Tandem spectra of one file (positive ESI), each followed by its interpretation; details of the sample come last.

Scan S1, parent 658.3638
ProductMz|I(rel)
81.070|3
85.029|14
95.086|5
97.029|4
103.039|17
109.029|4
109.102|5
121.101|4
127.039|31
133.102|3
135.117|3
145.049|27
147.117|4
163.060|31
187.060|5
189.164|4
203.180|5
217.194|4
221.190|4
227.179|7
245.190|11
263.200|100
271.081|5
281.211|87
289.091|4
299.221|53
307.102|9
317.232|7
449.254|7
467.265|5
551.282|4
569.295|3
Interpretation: Ion C29H56NO15+, likely [M+NH4]+ of C29H52O15; structure open. RT = 277 s.
Peak formulas, by exact mass: m/z 317.232 C17H33O5+; m/z 307.102 C12H19O9+; m/z 299.221 C17H31O4+; m/z 289.091 C12H17O8+; m/z 281.211 C17H29O3+; m/z 271.081 C12H15O7+; m/z 263.200 C17H27O2+; m/z 245.190 C17H25O+; m/z 227.179 C17H23+; m/z 217.194 C16H25+; m/z 203.180 C15H23+; m/z 187.060 C8H11O5+; m/z 163.060 C6H11O5+; m/z 145.049 C6H9O4+; m/z 127.039 C6H7O3+; m/z 109.102 C8H13+; m/z 109.029 C6H5O2+; m/z 103.039 C4H7O3+; m/z 95.086 C7H11+; m/z 85.029 C4H5O2+

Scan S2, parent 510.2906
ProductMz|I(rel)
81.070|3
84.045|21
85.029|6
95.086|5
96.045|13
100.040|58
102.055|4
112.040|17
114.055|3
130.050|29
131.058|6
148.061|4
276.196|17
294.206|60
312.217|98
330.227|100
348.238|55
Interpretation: Composition C23H44NO11+; not identified further. Class: Fatty Acyls. RT = 279 s.
Peak formulas, by exact mass: m/z 348.238 C17H34NO6+; m/z 330.227 C17H32NO5+; m/z 312.217 C17H30NO4+; m/z 276.196 C17H26NO2+; m/z 130.050 C5H8NO3+; m/z 112.040 C5H6NO2+; m/z 102.055 C4H8NO2+; m/z 100.040 C4H6NO2+; m/z 96.045 C5H6NO+; m/z 95.086 C7H11+; m/z 85.029 C4H5O2+; m/z 84.045 C4H6NO+

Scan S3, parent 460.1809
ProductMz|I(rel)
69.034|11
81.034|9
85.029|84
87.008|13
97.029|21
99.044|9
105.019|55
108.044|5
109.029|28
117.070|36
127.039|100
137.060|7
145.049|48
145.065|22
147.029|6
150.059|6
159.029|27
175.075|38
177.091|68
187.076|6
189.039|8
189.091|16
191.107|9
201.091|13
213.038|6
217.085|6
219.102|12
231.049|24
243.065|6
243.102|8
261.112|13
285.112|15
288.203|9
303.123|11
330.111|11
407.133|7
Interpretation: Ion C20H30NO11+, likely [M+NH4]+ of C20H26O11; structure open. RT = 279 s.
Peak formulas, by exact mass: m/z 407.133 C20H23O9+ loss of 2 H2O + NH3; m/z 330.111 C18H18O6+•; m/z 303.123 C17H19O5+; m/z 285.112 C17H17O4+; m/z 261.112 C15H17O4+; m/z 243.102 C15H15O3+; m/z 243.065 C14H11O4+; m/z 231.049 C9H11O7+; m/z 219.102 C13H15O3+; m/z 217.085 C13H13O3+; m/z 201.091 C13H13O2+; m/z 191.107 C12H15O2+; m/z 189.091 C12H13O2+; m/z 189.039 C7H9O6+; m/z 187.076 C12H11O2+; m/z 177.091 C11H13O2+; m/z 175.075 C11H11O2+; m/z 159.029 C6H7O5+; m/z 147.029 C5H7O5+; m/z 145.065 C10H9O+; m/z 145.049 C6H9O4+; m/z 137.060 C8H9O2+; m/z 127.039 C6H7O3+; m/z 117.070 C9H9+; m/z 109.029 C6H5O2+; m/z 105.019 C3H5O4+; m/z 99.044 C5H7O2+; m/z 97.029 C5H5O2+; m/z 87.008 C3H3O3+; m/z 85.029 C4H5O2+; m/z 81.034 C5H5O+; m/z 69.034 C4H5O+

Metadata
Source: Arisaema triphyllum
MS platform: Orbitrap Fusion
Study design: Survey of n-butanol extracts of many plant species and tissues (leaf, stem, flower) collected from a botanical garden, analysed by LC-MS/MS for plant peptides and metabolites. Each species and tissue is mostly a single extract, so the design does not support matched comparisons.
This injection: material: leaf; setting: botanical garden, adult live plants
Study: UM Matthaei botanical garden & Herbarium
Keywords: Plant peptides
